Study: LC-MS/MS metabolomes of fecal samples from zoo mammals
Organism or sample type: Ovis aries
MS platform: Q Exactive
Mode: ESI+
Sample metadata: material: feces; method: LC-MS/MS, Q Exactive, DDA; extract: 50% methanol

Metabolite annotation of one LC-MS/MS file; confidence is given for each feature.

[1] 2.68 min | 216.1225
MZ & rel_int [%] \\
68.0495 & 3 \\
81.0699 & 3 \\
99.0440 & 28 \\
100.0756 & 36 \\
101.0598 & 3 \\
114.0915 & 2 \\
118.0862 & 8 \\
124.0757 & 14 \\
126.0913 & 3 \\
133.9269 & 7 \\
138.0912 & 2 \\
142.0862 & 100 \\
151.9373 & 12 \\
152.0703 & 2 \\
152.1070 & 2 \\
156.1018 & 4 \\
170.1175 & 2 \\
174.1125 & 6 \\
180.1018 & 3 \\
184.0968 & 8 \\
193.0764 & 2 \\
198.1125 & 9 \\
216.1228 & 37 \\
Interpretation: C10H18NO4+; most likely C10H17NO4 as [M+H]+. No structure assigned. (p = 0.81).
Annotated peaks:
99.0440 C5H7O2+
100.0756 C5H10NO+
118.0862 C5H12NO2+ (C5H6O2 lost)
124.0757 C7H10NO+ (C3H8O3 lost)
142.0862 C7H12NO2+ (C3H6O2 lost)
174.1125 C8H16NO3+ (C2H2O lost)
184.0968 C9H14NO3+ (CH4O lost)
198.1125 C10H16NO3+ (H2O lost)
216.1228 precursor

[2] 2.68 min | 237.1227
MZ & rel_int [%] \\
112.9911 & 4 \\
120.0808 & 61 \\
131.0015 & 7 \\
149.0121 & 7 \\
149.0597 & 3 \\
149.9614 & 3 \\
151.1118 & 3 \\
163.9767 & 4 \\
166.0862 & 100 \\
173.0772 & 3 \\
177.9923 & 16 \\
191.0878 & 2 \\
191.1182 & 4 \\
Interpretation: C12H17N2O3+; most likely C12H16N2O3 as [M+H]+. No structure assigned. Likely class: Carboxylic acids and derivatives. (p = 0.96).
Annotated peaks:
120.0808 C8H10N+
166.0862 C9H12NO2+ (C3H5NO lost)
Chance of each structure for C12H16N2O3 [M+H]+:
Ala-phe, CC(N)C(=O)NC(Cc1ccccc1)C(=O)O (0.30)
other (0.70)

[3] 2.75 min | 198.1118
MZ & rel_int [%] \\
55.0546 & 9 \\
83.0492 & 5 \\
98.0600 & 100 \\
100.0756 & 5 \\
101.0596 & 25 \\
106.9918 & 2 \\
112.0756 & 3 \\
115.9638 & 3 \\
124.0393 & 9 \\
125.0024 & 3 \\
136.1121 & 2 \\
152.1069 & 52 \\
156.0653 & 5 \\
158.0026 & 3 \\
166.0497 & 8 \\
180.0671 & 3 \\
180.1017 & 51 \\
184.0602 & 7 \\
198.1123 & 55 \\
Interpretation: Ion formula C10H16NO3+; adduct and structure open. (p = 1.00).
Annotated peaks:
55.0546 C4H7+
83.0492 C5H7O+
98.0600 C5H8NO+
100.0756 C5H10NO+ (C5H6O2 lost)
101.0596 C5H9O2+ (C5H7NO lost)
124.0393 C6H6NO2+ (C4H10O lost)
152.1069 C9H14NO+ (CH2O2 lost)
156.0653 C7H10NO3+ (C3H6 lost)
180.1017 C10H14NO2+ (H2O lost)
198.1123 precursor
Chance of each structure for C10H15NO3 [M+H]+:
5-(pent-4-ynoylamino)pentanoic acid, C#CCCC(=O)NCCCCC(=O)O (0.24)
other (0.76)

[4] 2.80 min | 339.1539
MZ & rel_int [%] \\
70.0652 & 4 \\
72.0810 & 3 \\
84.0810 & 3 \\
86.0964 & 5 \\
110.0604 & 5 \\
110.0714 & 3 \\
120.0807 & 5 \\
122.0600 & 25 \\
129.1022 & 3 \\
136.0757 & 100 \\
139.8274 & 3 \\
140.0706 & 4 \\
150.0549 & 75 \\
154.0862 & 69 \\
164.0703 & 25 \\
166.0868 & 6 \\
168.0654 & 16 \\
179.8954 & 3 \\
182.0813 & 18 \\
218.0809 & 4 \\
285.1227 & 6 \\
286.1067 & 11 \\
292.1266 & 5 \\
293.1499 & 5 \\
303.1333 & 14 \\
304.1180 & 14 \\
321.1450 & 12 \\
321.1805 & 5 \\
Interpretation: Ion formula C16H23N2O6+; adduct and structure open. (p = 0.97).
Annotated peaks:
86.0964 C5H12N+
110.0604 C6H8NO+
120.0807 C8H10N+
122.0600 C7H8NO+
136.0757 C8H10NO+
150.0549 C8H8NO2+
154.0862 C8H12NO2+
164.0703 C9H10NO2+
166.0868 C9H12NO2+
168.0654 C8H10NO3+
182.0813 C9H12NO3+
285.1227 C16H17N2O3+ (3 H2O lost)
286.1067 C16H16NO4+ (2 H2O + NH3 lost)
293.1499 C15H21N2O4+ (CH2O2 lost)
303.1333 C16H19N2O4+ (2 H2O lost)
304.1180 C16H18NO5+ (H2O + NH3 lost)
321.1450 C16H21N2O5+ (H2O lost)

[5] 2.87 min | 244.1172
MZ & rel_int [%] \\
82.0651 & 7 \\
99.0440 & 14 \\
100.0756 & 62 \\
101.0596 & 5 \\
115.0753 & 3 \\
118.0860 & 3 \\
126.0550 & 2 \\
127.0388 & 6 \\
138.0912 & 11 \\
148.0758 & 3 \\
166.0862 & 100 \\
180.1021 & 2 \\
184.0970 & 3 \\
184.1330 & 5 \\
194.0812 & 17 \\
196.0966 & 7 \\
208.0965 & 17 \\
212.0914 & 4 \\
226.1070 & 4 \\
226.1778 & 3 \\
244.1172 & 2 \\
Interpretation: Ion formula C11H18NO5+; adduct and structure open. (p = 0.99).
Annotated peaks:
82.0651 C5H8N+
99.0440 C5H7O2+
100.0756 C5H10NO+
101.0596 C5H9O2+
127.0388 C6H7O3+
138.0912 C8H12NO+
166.0862 C9H12NO2+ (C2H6O3 lost)
194.0812 C10H12NO3+ (CH6O2 lost)
196.0966 C10H14NO3+ (CH4O2 lost)
208.0965 C11H14NO3+ (2 H2O lost)
212.0914 C10H14NO4+ (CH4O lost)
226.1070 C11H16NO4+ (H2O lost)
244.1172 precursor

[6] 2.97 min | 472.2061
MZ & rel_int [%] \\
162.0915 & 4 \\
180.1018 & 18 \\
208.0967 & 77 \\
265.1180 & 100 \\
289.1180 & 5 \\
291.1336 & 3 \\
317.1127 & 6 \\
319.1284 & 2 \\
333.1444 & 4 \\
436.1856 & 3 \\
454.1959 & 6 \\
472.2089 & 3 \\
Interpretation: Ion formula C24H30N3O7+; adduct and structure open. (p = 0.94).
Annotated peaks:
180.1018 C10H14NO2+
208.0967 C11H14NO3+
265.1180 C13H17N2O4+
289.1180 C15H17N2O4+
317.1127 C16H17N2O5+
454.1959 C24H28N3O6+ (H2O lost)
472.2089 precursor

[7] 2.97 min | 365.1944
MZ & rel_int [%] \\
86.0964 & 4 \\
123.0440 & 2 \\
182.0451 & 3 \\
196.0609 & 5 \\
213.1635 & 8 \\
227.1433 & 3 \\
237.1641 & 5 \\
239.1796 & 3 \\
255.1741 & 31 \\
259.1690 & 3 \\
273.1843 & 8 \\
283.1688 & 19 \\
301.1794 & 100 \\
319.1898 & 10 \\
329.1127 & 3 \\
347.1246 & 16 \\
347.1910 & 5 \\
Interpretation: C20H29O6+; most likely C20H28O6 as [M+H]+. No structure assigned. (p = 0.92).
Annotated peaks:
213.1635 C16H21+
237.1641 C18H21+
255.1741 C18H23O+
273.1843 C18H25O2+ (C2H4O4 lost)
283.1688 C19H23O2+ (CH6O4 lost)
301.1794 C19H25O3+ (CH2O2 + H2O lost)
319.1898 C19H27O4+ (CH2O2 lost)
Chance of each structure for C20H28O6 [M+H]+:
C=C1CC2(C=O)CC1(O)CCC2C1(C)CCCC(C)(C(=O)O)C1C(=O)O (0.05)
C=C1CC23CC1(O)CC(O)C2C1(C)CCCC(C)(C(=O)O)C1C3C(=O)O (0.05)
Gibberellin A100, C=C1C(O)C23CC1(O)CCC2C1(C)CCCC(C)(C(=O)O)C1C3C(=O)O (0.04)
Gibberellin A123, C=C1CC23CC1(O)C(O)CC2C1(C)CCCC(C)(C(=O)O)C1C3C(=O)O (0.03)
other (0.83)

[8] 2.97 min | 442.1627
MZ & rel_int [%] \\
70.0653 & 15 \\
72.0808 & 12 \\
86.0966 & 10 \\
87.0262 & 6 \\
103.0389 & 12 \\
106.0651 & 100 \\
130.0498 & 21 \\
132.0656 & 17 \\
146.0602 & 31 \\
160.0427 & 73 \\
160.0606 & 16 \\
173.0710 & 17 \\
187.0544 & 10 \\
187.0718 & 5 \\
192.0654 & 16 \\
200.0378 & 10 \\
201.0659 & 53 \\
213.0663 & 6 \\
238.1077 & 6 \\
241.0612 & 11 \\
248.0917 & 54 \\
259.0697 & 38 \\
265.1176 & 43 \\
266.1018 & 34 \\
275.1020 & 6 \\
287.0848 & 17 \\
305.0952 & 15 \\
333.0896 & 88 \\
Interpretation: C19H28N3O7S+; most likely C19H27N3O7S as [M+H]+. No structure assigned. Likely class: Carboxylic acids and derivatives. (p = 0.96).
Annotated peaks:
70.0653 C4H8N+
72.0808 C4H10N+
86.0966 C5H12N+
87.0262 C4H7S+
103.0389 C4H7O3+
106.0651 C7H8N+
130.0498 C5H8NO3+
132.0656 C5H10NO3+
146.0602 C9H8NO+
160.0427 C6H10NO2S+
160.0606 C6H10NO4+
173.0710 C10H9N2O+
187.0718 C7H11N2O4+
192.0654 C10H10NO3+
200.0378 C8H10NO3S+
201.0659 C11H9N2O2+
213.0663 C12H9N2O2+
238.1077 C12H16NO4+
241.0612 C13H9N2O3+
248.0917 C13H14NO4+
265.1176 C13H17N2O4+
266.1018 C13H16NO5+
275.1020 C14H15N2O4+
305.0952 C15H17N2O3S+
333.0896 C16H17N2O4S+
Chance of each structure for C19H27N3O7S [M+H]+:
CC1(C)SC(C(NC(=O)C(N)c2ccccc2)C(=O)OCC(O)CO)NC1C(=O)O (in silico) (0.17)
CC1(C)SC(C(NC(=O)C(N)c2ccccc2)C(=O)O)NC1C(=O)OCC(O)CO (in silico) (0.03)
other (0.80)

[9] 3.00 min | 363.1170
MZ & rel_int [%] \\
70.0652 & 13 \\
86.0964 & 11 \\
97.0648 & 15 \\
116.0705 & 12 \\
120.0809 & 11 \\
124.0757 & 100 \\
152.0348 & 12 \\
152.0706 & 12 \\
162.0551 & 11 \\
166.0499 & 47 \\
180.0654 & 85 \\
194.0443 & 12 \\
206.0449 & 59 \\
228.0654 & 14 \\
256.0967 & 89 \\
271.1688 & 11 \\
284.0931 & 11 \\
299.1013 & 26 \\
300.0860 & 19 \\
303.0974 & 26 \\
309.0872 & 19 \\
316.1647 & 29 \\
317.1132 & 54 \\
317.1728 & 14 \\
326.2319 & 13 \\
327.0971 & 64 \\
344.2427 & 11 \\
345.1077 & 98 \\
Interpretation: C17H19N2O7+; most likely C17H18N2O7 as [M+H]+. No structure assigned. (p = 0.82).
Annotated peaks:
70.0652 C4H8N+
86.0964 C5H12N+
97.0648 C6H9O+
116.0705 C5H10NO2+
120.0809 C8H10N+
124.0757 C7H10NO+
152.0348 C7H6NO3+
152.0706 C8H10NO2+
162.0551 C9H8NO2+
166.0499 C8H8NO3+
180.0654 C9H10NO3+
194.0443 C9H8NO4+
206.0449 C10H8NO4+
228.0654 C13H10NO3+
256.0967 C15H14NO3+
300.0860 C16H14NO5+ (CH5NO2 lost)
303.0974 C15H15N2O5+ (C2H4O2 lost)
309.0872 C17H13N2O4+ (3 H2O lost)
317.1132 C16H17N2O5+ (CH2O2 lost)
327.0971 C17H15N2O5+ (2 H2O lost)
345.1077 C17H17N2O6+ (H2O lost)

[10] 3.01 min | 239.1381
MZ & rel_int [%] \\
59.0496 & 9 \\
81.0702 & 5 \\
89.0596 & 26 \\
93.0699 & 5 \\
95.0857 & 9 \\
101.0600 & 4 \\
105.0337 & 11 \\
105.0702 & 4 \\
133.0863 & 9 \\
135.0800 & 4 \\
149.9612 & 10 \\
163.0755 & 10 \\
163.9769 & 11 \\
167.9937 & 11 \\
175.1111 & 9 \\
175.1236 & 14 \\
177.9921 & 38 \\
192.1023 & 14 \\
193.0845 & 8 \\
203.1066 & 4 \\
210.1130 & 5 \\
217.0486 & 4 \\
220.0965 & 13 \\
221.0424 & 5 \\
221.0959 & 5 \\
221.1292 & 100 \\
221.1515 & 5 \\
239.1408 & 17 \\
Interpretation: Ion formula C12H19N2O3+; adduct and structure open. (p = 0.94).
Annotated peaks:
59.0496 C3H7O+
81.0702 C6H9+
93.0699 C7H9+
95.0857 C7H11+
101.0600 C5H9O2+
105.0337 C7H5O+
105.0702 C8H9+
135.0800 C9H11O+
163.0755 C10H11O2+ (C2H8N2O lost)
175.1236 C11H15N2+ (CH2O2 + H2O lost)
192.1023 C11H14NO2+ (CH5NO lost)
210.1130 C11H16NO3+ (CH3N lost)
221.1292 C12H17N2O2+ (H2O lost)
239.1408 precursor

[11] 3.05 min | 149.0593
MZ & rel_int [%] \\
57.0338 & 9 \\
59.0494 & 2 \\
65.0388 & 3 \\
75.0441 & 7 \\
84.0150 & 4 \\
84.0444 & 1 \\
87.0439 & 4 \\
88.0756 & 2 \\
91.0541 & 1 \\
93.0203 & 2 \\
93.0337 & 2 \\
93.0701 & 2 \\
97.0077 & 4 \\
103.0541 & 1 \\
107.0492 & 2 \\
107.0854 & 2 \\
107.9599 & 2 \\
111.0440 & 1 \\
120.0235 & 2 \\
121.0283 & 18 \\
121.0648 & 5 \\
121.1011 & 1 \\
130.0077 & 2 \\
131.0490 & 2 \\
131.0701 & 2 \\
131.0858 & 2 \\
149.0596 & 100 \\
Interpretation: Ion formula C9H9O2+; adduct and structure open. (p = 0.95).
Annotated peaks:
57.0338 C3H5O+ (C6H4O lost)
65.0388 C5H5+ (C4H4O2 lost)
91.0541 C7H7+ (C2H2O2 lost)
93.0337 C6H5O+ (C3H4O lost)
93.0701 C7H9+ (C2O2 lost)
103.0541 C8H7+ (CH2O2 lost)
107.0492 C7H7O+ (C2H2O lost)
111.0440 C6H7O2+ (C3H2 lost)
121.0283 C7H5O2+ (C2H4 lost)
121.0648 C8H9O+ (CO lost)
131.0490 C9H7O+ (H2O lost)
149.0596 precursor

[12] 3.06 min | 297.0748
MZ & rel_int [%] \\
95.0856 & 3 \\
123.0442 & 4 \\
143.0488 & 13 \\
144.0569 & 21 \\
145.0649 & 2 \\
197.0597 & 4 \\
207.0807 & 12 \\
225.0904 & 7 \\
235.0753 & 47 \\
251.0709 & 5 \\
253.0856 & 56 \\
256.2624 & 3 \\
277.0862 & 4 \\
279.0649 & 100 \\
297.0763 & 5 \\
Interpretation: C17H13O5+; most likely C17H12O5 as [M+H]+. No structure assigned. (p = 0.97).
Annotated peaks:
143.0488 C10H7O+
144.0569 C10H8O+•
207.0807 C15H11O+ (C2H2O4 lost)
225.0904 C15H13O2+ (C2O3 lost)
235.0753 C16H11O2+ (CH2O3 lost)
251.0709 C16H11O3+ (CH2O2 lost)
253.0856 C16H13O3+ (CO2 lost)
279.0649 C17H11O4+ (H2O lost)
297.0763 precursor

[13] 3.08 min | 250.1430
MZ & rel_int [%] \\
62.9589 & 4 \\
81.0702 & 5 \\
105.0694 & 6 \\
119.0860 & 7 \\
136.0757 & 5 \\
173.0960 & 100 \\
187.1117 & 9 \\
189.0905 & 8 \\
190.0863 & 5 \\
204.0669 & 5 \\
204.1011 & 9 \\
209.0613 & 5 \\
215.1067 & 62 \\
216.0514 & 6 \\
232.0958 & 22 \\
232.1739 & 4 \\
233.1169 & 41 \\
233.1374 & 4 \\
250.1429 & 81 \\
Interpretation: Ion formula C14H20NO3+; adduct and structure open. (p = 1.00).
Annotated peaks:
81.0702 C6H9+
105.0694 C8H9+
119.0860 C9H11+
173.0960 C12H13O+ (C2H7NO2 lost)
187.1117 C13H15O+ (CH5NO2 lost)
189.0905 C12H13O2+ (C2H7NO lost)
190.0863 C11H12NO2+ (C3H8O lost)
204.1011 C12H14NO2+ (C2H6O lost)
215.1067 C14H15O2+ (H2O + NH3 lost)
233.1169 C14H17O3+ (NH3 lost)
250.1429 precursor

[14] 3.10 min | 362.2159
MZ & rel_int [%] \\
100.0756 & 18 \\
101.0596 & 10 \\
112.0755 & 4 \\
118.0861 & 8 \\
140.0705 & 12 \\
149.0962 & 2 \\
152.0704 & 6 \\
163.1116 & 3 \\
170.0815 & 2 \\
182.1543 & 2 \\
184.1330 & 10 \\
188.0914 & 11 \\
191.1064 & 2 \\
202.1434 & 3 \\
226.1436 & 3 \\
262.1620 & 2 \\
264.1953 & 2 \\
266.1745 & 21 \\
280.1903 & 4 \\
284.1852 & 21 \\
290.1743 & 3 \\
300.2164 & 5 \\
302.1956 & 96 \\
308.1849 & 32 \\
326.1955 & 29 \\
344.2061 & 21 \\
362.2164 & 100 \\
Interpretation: C17H32NO7+; most likely C17H31NO7 as [M+H]+. No structure assigned. (p = 0.97).
Annotated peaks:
100.0756 C5H10NO+
101.0596 C5H9O2+
112.0755 C6H10NO+
118.0861 C5H12NO2+
140.0705 C7H10NO2+
152.0704 C8H10NO2+
184.1330 C10H18NO2+
188.0914 C8H14NO4+
266.1745 C15H24NO3+ (C2H8O4 lost)
284.1852 C15H26NO4+ (C2H6O3 lost)
300.2164 C16H30NO4+ (CH2O3 lost)
302.1956 C15H28NO5+ (C2H4O2 lost)
308.1849 C17H26NO4+ (3 H2O lost)
326.1955 C17H28NO5+ (2 H2O lost)
344.2061 C17H30NO6+ (H2O lost)
362.2164 precursor

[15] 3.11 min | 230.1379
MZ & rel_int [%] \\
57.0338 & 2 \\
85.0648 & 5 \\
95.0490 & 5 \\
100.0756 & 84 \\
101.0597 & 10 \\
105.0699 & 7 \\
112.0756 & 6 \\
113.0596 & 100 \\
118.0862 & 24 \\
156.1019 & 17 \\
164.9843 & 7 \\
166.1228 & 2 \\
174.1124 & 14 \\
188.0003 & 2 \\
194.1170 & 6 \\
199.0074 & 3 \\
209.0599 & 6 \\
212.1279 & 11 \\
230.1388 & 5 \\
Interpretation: C11H20NO4+; most likely C11H19NO4 as [M+H]+. No structure assigned. (p = 0.88).
Annotated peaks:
85.0648 C5H9O+
95.0490 C6H7O+
100.0756 C5H10NO+
101.0597 C5H9O2+
105.0699 C8H9+
112.0756 C6H10NO+
113.0596 C6H9O2+
118.0862 C5H12NO2+
156.1019 C8H14NO2+ (C3H6O2 lost)
174.1124 C8H16NO3+ (C3H4O lost)
194.1170 C11H16NO2+ (2 H2O lost)
212.1279 C11H18NO3+ (H2O lost)
230.1388 precursor
Chance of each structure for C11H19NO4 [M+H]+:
3-methyl-2-(5-oxohexanoylamino)butanoic acid, CC(=O)CCCC(=O)NC(C(=O)O)C(C)C (0.07)
CC(=CC(=O)NCCCCC(=O)O)CCO (in silico) (0.03)
other (0.90)

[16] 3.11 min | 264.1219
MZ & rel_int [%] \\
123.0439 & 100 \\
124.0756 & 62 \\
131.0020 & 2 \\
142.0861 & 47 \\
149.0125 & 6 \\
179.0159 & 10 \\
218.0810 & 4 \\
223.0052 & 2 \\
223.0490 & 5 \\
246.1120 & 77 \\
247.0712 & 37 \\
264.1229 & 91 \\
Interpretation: Ion formula C14H18NO4+; adduct and structure open. (p = 1.00).
Annotated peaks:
123.0439 C7H7O2+
124.0756 C7H10NO+
142.0861 C7H12NO2+
218.0810 C12H12NO3+ (C2H6O lost)
246.1120 C14H16NO3+ (H2O lost)
264.1229 precursor

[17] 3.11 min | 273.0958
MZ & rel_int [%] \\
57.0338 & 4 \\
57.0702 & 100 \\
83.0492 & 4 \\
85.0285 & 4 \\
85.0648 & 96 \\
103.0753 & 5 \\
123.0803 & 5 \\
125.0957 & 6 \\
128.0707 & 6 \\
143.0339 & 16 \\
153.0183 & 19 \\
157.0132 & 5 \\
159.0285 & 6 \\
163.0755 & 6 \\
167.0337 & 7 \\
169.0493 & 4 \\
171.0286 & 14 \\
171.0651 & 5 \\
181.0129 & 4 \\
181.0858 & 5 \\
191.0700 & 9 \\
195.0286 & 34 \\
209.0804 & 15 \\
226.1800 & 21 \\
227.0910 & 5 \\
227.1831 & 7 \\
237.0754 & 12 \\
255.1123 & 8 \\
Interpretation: C12H17O7+; most likely C12H16O7 as [M+H]+. No structure assigned. (p = 0.94).
Annotated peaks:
57.0338 C3H5O+
57.0702 C4H9+
83.0492 C5H7O+
85.0285 C4H5O2+
85.0648 C5H9O+
103.0753 C5H11O2+
123.0803 C8H11O+
125.0957 C8H13O+
143.0339 C6H7O4+
153.0183 C7H5O4+
157.0132 C6H5O5+
159.0285 C6H7O5+
163.0755 C10H11O2+
167.0337 C8H7O4+
169.0493 C8H9O4+
171.0286 C7H7O5+
171.0651 C8H11O4+
181.0858 C10H13O3+ (C2H4O4 lost)
191.0700 C11H11O3+ (CH6O4 lost)
195.0286 C9H7O5+ (C3H10O2 lost)
209.0804 C11H13O4+ (CH2O2 + H2O lost)
227.0910 C11H15O5+ (CH2O2 lost)
237.0754 C12H13O5+ (2 H2O lost)

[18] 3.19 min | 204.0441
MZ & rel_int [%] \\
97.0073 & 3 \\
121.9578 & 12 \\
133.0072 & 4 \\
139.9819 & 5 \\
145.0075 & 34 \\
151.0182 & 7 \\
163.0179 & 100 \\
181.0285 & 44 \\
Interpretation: Unknown.

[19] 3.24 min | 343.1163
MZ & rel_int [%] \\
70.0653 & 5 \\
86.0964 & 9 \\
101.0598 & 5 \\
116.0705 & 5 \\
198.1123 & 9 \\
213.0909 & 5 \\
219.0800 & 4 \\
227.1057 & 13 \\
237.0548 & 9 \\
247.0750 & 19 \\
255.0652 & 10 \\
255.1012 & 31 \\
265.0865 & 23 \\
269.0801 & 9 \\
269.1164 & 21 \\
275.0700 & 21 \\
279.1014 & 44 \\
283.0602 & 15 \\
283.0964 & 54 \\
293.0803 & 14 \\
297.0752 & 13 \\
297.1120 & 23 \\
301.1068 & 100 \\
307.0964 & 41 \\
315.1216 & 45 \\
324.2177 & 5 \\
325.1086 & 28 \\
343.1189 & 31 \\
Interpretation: Ion formula C19H19O6+; adduct and structure open. (p = 1.00).
Annotated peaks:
101.0598 C5H9O2+
213.0909 C14H13O2+
219.0800 C16H11O+
227.1057 C15H15O2+
237.0548 C15H9O3+
247.0750 C17H11O2+ (C2H8O4 lost)
255.0652 C15H11O4+ (C4H8O2 lost)
255.1012 C16H15O3+ (C3H4O3 lost)
265.0865 C17H13O3+ (C2H6O3 lost)
269.0801 C16H13O4+ (C3H6O2 lost)
269.1164 C17H17O3+ (C2H2O3 lost)
275.0700 C18H11O3+ (CH8O3 lost)
279.1014 C18H15O3+ (CH2O2 + H2O lost)
283.0602 C16H11O5+ (C3H8O lost)
283.0964 C17H15O4+ (C2H4O2 lost)
293.0803 C18H13O4+ (CH6O2 lost)
297.0752 C17H13O5+ (C2H6O lost)
297.1120 C18H17O4+ (CH2O2 lost)
301.1068 C17H17O5+ (C2H2O lost)
307.0964 C19H15O4+ (2 H2O lost)
315.1216 C18H19O5+ (CO lost)
343.1189 precursor

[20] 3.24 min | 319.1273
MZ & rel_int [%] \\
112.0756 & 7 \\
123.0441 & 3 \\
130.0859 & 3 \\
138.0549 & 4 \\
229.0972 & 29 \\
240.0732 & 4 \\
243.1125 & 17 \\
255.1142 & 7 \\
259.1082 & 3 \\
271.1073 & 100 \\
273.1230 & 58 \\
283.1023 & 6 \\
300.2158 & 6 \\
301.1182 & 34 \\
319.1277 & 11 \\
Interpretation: Tentative composition C16H19N2O5+. (p = 0.81).
Annotated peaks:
112.0756 C6H10NO+
229.0972 C13H13N2O2+ (C3H6O3 lost)
243.1125 C14H15N2O2+ (C2H4O3 lost)
271.1073 C15H15N2O3+ (CH4O2 lost)
273.1230 C15H17N2O3+ (CH2O2 lost)
301.1182 C16H17N2O4+ (H2O lost)
319.1277 precursor
